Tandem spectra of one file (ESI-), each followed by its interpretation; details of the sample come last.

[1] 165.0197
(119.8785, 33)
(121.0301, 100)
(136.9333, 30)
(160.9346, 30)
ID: C8H5O4-; most likely C8H6O4 as [M-H]-. No structure assigned. It comes off at 4.1 min. Energy setting: 30.
Candidates for C8H6O4 [M-H]-, with the chance of each: Terephthalic acid, O=C(O)c1ccc(C(=O)O)cc1 (37%) | other (63%)
Peak assignments: 121.0301: C7H5O2-

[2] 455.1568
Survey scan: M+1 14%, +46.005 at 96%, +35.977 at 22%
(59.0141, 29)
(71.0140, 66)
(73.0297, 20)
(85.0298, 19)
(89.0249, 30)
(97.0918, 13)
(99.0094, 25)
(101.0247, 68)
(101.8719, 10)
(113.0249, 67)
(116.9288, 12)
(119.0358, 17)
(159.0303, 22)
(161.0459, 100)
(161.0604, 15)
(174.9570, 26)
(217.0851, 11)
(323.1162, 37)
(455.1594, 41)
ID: C21H27O11-; most likely C21H28O11 as [M-H]-. No structure assigned. It comes off at 3.6 min. Energy setting: 30.
Peak assignments: 59.0141: C2H3O2- | 71.0140: C3H3O2- | 73.0297: C3H5O2- | 85.0298: C4H5O2- | 89.0249: C3H5O3- | 99.0094: C4H3O3- | 101.0247: C4H5O3- | 113.0249: C5H5O3- | 119.0358: C4H7O4- | 159.0303: C6H7O5- | 161.0459: C6H9O5- | 161.0604: C10H9O2- | 455.1594: C21H27O11- (precursor)

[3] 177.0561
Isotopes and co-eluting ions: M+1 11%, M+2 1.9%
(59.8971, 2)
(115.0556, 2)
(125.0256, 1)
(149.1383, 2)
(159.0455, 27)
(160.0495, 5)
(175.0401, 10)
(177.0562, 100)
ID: C10H9O3-; most likely C10H10O3 as [M-H]-. No structure assigned. It comes off at 3.9 min. Energy setting: 30.
Candidates for C10H10O3 [M-H]-, with the chance of each: Isosclerone, O=C1CCC(O)c2cccc(O)c21 (39%) | 3,4-dihydro-4,6-dihydroxynaphthalen-1(2H)-one, O=C1CCC(O)c2cc(O)ccc21 (7%) | 1a,2,7,7a-tetrahydronaphtho[2,3-b]oxirene-2,7-diol, OC1c2ccccc2C(O)C2OC12 (6%) | other (48%)
Peak assignments: 115.0556: C9H7- | 125.0256: C6H5O3- | 159.0455: C10H7O2- | 177.0562: C10H9O3- (precursor)

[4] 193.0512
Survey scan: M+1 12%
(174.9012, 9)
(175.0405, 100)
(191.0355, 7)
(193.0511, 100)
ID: C10H9O4-; most likely C10H10O4 as [M-H]-. No structure assigned. It comes off at 4.1 min. Energy setting: 30.
Peak assignments: 175.0405: C10H7O3- | 193.0511: C10H9O4- (precursor)

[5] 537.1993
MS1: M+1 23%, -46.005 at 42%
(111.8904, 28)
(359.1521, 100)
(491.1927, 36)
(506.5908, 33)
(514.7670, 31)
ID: Ion formula C26H33O12-; adduct and structure open. It comes off at 4.0 min. Energy setting: 30.
Peak assignments: 359.1521: C20H23O6- | 491.1927: C25H31O10-

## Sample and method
Sample origin: Staphylococcus xylosus
Acquired on: Thermo Orbitrap Exploris 120
Study design: Psychrophilic and thermophilic bacterial isolates from raw cow milk were re-inoculated into sterilized milk to profile their metabolites. The study asks how the two groups differ in metabolic signatures relevant to milk spoilage and safety. Each isolate has one run per ion mode.
Preparation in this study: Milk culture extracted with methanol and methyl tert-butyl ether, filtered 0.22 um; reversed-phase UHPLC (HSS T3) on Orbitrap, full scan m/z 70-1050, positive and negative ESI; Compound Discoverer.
Strain: isolate E63
Method: negative ion mode
Treatment: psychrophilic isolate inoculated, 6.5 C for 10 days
Group: psychrophile
Material: sterilized milk culture
Study: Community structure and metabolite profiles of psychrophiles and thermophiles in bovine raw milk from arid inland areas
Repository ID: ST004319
